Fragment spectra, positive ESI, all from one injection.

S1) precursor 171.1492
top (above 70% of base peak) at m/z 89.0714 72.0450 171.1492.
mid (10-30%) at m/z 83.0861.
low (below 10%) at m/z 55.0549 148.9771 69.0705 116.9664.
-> Likely formula C9H18N2O ([M+H]+, ion C9H19N2O+). (p = 0.91). Retention 0.5 min.
Peak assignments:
- 171.1492: C9H19N2O+ precursor
- 89.0714: C3H9N2O+
- 83.0861: C6H11+
- 72.0450: C3H6NO+
- 55.0549: C4H7+
Candidates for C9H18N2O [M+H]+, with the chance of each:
- 3-Cyclohexyl-1,1-dimethylurea, CN(C)C(=O)NC1CCCCC1: 0.14
- other: 0.86

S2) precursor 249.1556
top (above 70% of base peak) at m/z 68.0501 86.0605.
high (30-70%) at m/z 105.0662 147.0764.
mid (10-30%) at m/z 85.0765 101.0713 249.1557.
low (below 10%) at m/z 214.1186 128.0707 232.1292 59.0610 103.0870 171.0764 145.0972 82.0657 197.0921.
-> Putatively Negamycin (C9H20N4O4, [M+H]+): CN(CC(=O)O)NC(=O)CC(N)CC(O)CN. Retention 0.5 min.
Peak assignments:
- 249.1557: C9H21N4O4+ precursor
- 232.1292: C9H18N3O4+
- 214.1186: C9H16N3O3+
- 171.0764: C7H11N2O3+
- 147.0764: C5H11N2O3+ (piece *CC(=O)NN(C)CC(=O)O)
- 145.0972: C6H13N2O2+ (piece *C(=O)CC(N)CC(O)CN)
- 128.0707: C6H10NO2+
- 105.0662: C3H9N2O2+
- 103.0870: C4H11N2O+ (piece *C(N)CC(O)CN)
- 101.0713: C4H9N2O+
- 86.0605: C4H8NO+
- 85.0765: C4H9N2+
- 68.0501: C4H6N+
- 59.0610: C2H7N2+

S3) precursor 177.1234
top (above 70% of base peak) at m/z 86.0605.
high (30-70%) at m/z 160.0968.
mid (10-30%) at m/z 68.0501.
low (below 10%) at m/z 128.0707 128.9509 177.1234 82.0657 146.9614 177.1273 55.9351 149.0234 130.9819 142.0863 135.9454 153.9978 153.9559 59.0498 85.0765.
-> Composition C7H17N2O3+; not identified further. Likely class: Carboxylic acids and derivatives. (p = 1.00). Retention 0.6 min.
Peak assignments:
- 177.1234: C7H17N2O3+ precursor
- 160.0968: C7H14NO3+
- 128.0707: C6H10NO2+
- 86.0605: C4H8NO+
- 82.0657: C5H8N+
- 68.0501: C4H6N+

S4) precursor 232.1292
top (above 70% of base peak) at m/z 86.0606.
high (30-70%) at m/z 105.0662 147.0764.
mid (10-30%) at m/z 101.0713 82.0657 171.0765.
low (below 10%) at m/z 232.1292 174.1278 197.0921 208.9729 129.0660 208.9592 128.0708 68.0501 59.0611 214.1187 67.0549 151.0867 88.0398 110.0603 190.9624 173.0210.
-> Likely formula C9H17N3O4 ([M+H]+, ion C9H18N3O4+). Likely class: Carboxylic acids and derivatives. (p = 0.97). Retention 0.6 min.
Peak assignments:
- 232.1292: C9H18N3O4+ precursor
- 214.1187: C9H16N3O3+
- 197.0921: C9H13N2O3+
- 171.0765: C7H11N2O3+
- 151.0867: C8H11N2O+
- 147.0764: C5H11N2O3+
- 129.0660: C5H9N2O2+
- 128.0708: C6H10NO2+
- 105.0662: C3H9N2O2+
- 101.0713: C4H9N2O+
- 86.0606: C4H8NO+
- 82.0657: C5H8N+
- 68.0501: C4H6N+
- 67.0549: C5H7+
- 59.0611: C2H7N2+

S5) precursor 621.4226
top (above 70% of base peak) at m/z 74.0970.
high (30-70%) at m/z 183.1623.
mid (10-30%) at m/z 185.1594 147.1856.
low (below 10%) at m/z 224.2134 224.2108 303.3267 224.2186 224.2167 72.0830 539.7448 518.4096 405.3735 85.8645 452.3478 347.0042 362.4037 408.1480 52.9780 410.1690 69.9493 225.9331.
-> No confident match or formula. Retention 0.7 min.

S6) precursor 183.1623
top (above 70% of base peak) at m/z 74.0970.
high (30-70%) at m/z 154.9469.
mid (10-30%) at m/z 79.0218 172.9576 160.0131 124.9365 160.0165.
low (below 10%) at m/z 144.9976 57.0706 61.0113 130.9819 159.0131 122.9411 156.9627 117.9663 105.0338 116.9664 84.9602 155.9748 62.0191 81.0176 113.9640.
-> No confident match or formula. Retention 0.7 min.

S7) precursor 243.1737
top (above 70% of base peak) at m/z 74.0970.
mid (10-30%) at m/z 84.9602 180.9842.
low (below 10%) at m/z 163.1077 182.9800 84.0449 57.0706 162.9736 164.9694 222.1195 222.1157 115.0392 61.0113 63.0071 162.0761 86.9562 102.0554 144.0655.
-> No annotation. Retention 0.7 min.

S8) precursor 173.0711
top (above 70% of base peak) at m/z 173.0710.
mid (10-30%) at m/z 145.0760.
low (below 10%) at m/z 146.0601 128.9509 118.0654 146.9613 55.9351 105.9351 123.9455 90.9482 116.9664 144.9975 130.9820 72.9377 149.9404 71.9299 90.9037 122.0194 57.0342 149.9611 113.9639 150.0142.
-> Composition C10H9N2O+; not identified further. Possibly formed in the source. (p = 0.93). Retention 1.0 min.
Peak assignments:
- 173.0710: C10H9N2O+ precursor
- 146.0601: C9H8NO+
- 145.0760: C9H9N2+
- 118.0654: C8H8N+

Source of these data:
MS platform: Q Exactive HF
Preparation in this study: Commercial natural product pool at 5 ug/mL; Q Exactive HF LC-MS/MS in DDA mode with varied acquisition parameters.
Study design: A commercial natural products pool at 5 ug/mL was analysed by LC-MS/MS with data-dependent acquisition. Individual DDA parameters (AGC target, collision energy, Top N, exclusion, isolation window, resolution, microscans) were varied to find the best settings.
Material: commercial natural products pool
Dose: 5 ug/mL
Method: DDA, MS2 resolution 120K
Title: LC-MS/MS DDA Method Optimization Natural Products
